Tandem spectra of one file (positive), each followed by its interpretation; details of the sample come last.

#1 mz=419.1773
[[86.0963,100](C5H12N+) [70.0651,78](C4H8N+) [127.0501,65](C5H7N2O2+) [247.1287,58](C10H19N2O5+) [88.0392,55](C3H6NO2+) [288.0824,39](C10H14N3O7+) [173.0556,37](C6H9N2O4+) [84.0807,33](C5H10N+) [132.1016,25](C6H14NO2+) [129.1023,23](C6H13N2O+) [101.0708,18](C4H9N2O+) [145.0604,18](C5H9N2O3+) [201.1228,16](C9H17N2O3+) [120.0806,16](C8H10N+) [355.1604,13](C15H23N4O6+) [84.0443,13](C4H6NO+) [401.1652,12](C16H25N4O8+) [72.0807,11](C4H10N+)]
Annotation: Likely formula C16H26N4O9 ([M+H]+, ion C16H27N4O9+). Likely class: Polypeptides. Eluted at 188 s.
Structure candidates for C16H26N4O9 [M+H]+, most likely first: CCC(C)C(NC(=O)C(CC(=O)O)NC(=O)C(CC(=O)O)NC(=O)CN)C(=O)O (in silico): 8%; CC(C)CC(NC(=O)C(CC(=O)O)NC(=O)C(CC(=O)O)NC(=O)CN)C(=O)O (in silico): 6%; other: 86%

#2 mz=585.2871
[[70.0651,100](C4H8N+) [127.0864,43](C6H11N2O+) [155.0814,31](C7H11N2O2+) [585.2820,12](precursor) [84.0806,11](C5H10N+) [252.1334,9](C12H18N3O3+) [72.0808,8](C4H10N+) [351.2016,8] [86.0963,7](C5H12N+) [110.0710,7](C5H8N3+) [129.1019,6](C6H13N2O+) [169.1335,6](C9H17N2O+) [84.0443,5](C4H6NO+) [323.2064,5] [438.2324,4](C19H36NO10+) [98.0595,2] [197.1282,2] [91.0627,2]]
Annotation: Likely formula C25H40N6O10 ([M+H]+, ion C25H41N6O10+). Likely class: Polypeptides. Eluted at 193 s.
Structure candidates for C25H40N6O10 [M+H]+, most likely first: CC(C)C(NC(=O)C1CCCN1C(=O)C1CCCN1C(=O)CN)C(=O)NC(CO)C(=O)NC(CCC(=O)O)C(=O)O (in silico): 21%; other: 79%

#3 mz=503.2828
[[72.0807,100](C4H10N+) [155.0814,35](C7H11N2O2+) [70.0651,32](C4H8N+) [299.1708,31] [154.0974,29](C7H12N3O+) [205.1181,28](C8H17N2O4+) [200.1027,26](C8H14N3O3+) [182.0923,25](C8H12N3O2+) [485.2707,23](C21H37N6O7+) [86.0963,23](C5H12N+) [172.1078,21](C7H14N3O2+) [84.0442,20](C4H6NO+) [83.0602,19](C4H7N2+) [84.0805,16](C5H10N+) [129.1022,14](C6H13N2O+) [60.0446,12](C2H6NO+) [503.2793,12](precursor) [159.1125,11](C7H15N2O2+)]
Annotation: Likely formula C21H38N6O8 ([M+H]+, ion C21H39N6O8+). Likely class: Carboxylic acids and derivatives. Eluted at 210 s.
Structure candidates for C21H38N6O8 [M+H]+, most likely first: CC(NC(=O)C(N)CCC(N)=O)C(=O)NC(C(=O)NC(CO)C(=O)NC(C(=O)O)C(C)C)C(C)C (in silico): 22%; other: 78%

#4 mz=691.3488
[[691.3511,100](precursor) [70.0651,79](C4H8N+) [120.0806,49](C8H10N+) [84.0807,43](C5H10N+) [75.0552,33](C2H7N2O+) [84.0442,30](C4H6NO+) [129.1018,29](C6H13N2O+) [186.0870,26](C7H12N3O3+) [86.0962,25](C5H12N+) [114.0548,18](C5H8NO2+) [101.0707,15](C4H9N2O+) [110.0711,11](C5H8N3+) [129.0652,11](C5H9N2O2+) [175.1186,10](C6H15N4O2+) [72.0807,9](C4H10N+) [158.0920,9](C6H12N3O2+) [188.1021,8](C7H14N3O3+) [112.0867,8](C5H10N3+)]
Annotation: Likely formula C30H46N10O9 ([M+H]+, ion C30H47N10O9+). Likely class: Polypeptides. Eluted at 216 s.
Structure candidates for C30H46N10O9 [M+H]+, most likely first: CC(=O)NC(C)C(=O)NCC(=O)NC(CCC(N)=O)C(=O)NC(C)C(=O)NC(Cc1ccccc1)C(=O)NC(CCCNC(=N)N)C(=O)O (in silico): 22%; other: 78%

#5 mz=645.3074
[[70.0651,100](C4H8N+) [215.1386,43](C10H19N2O3+) [102.0549,33](C4H8NO2+) [84.0443,23](C4H6NO+) [413.1662,23] [86.0963,19](C5H12N+) [342.1290,19](C14H20N3O7+) [195.0759,17](C9H11N2O3+) [84.0809,14](C5H10N+) [213.0865,12](C9H13N2O4+) [167.0813,11](C8H11N2O2+) [130.0498,9](C5H8NO3+) [60.0446,9](C2H6NO+) [129.1020,8](C6H13N2O+) [72.0807,8](C4H10N+) [241.0813,8](C10H13N2O5+) [110.0713,6](C5H8N3+) [112.0391,6](C5H6NO2+)]
Annotation: Likely formula C27H44N6O12 ([M+H]+, ion C27H45N6O12+). Likely class: Polypeptides. Eluted at 224 s.

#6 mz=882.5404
[[70.0651,100](C4H8N+) [72.0807,53](C4H10N+) [882.5406,34](precursor) [84.0442,23](C4H6NO+) [84.0807,20](C5H10N+) [183.1490,19](C10H19N2O+) [86.0963,19](C5H12N+) [129.1021,16](C6H13N2O+) [101.0708,14](C4H9N2O+) [183.1129,12](C9H15N2O2+) [110.0712,9](C5H8N3+) [182.1284,8](C9H16N3O+) [211.1433,8](C11H19N2O2+) [228.1336,7](C10H18N3O3+) [169.0975,7](C8H13N2O2+) [102.0546,7](C4H8NO2+) [141.1019,7](C7H13N2O+) [339.2021,6]]
Annotation: Likely formula C40H71N11O11 ([M+H]+, ion C40H72N11O11+). Likely class: Polypeptides. Eluted at 228 s.

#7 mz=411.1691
[[120.0807,100](C8H10N+) [223.1074,20](C11H15N2O3+) [104.0527,16](C4H10NS+) [56.0497,12](C3H6N+) [177.1020,12](C10H13N2O+) [189.0686,9](C7H13N2O2S+) [70.0651,8](C4H8N+) [61.0107,7](C2H5S+) [336.1364,6](C16H22N3O3S+) [205.0973,6](C11H13N2O2+) [280.1287,6](C13H18N3O4+) [88.0391,5](C3H6NO2+) [87.0553,3] [411.1675,3](precursor) [161.0738,3] [166.0859,3] [86.0963,2] [169.1338,2]]
Annotation: Likely formula C18H26N4O5S ([M+H]+, ion C18H27N4O5S+). Likely class: Polypeptides. Eluted at 228 s.
Structure candidates for C18H26N4O5S [M+H]+, most likely first: CSCCC(N)C(=O)NCC(=O)NC(Cc1ccccc1)C(=O)NCC(=O)O (in silico): 21%; other: 79%

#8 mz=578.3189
[[120.0807,100](C8H10N+) [86.0963,82](C5H12N+) [70.0651,58](C4H8N+) [84.0806,32](C5H10N+) [233.1645,32](C14H21N2O+) [72.0807,27](C4H10N+) [129.1021,26](C6H13N2O+) [261.1591,23](C15H21N2O2+) [118.0860,19](C5H12NO2+) [463.3055,13] [390.2020,13](C20H28N3O5+) [461.2383,12](C23H33N4O6+) [169.1333,12](C9H17N2O+) [84.0442,10](C4H6NO+) [463.8062,10] [201.1234,10](C9H17N2O3+) [56.0496,8](C3H6N+) [102.0550,8](C4H8NO2+)]
Annotation: Likely formula C28H43N5O8 ([M+H]+, ion C28H44N5O8+). Likely class: Carboxylic acids and derivatives. Eluted at 254 s.
Structure candidates for C28H43N5O8 [M+H]+, most likely first: CC(C)CC(NC(=O)C(N)Cc1ccccc1)C(=O)NC(CCC(=O)O)C(=O)NC(C)C(=O)NC(C(=O)O)C(C)C (in silico): 16%; other: 84%

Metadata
Species: Mus musculus
Acquired on: Q Exactive
Material: ileum
Extract: 70% methanol
Study: BAAT knockout mouse metabolome
Tags: Mouse, bile acid, BAAT
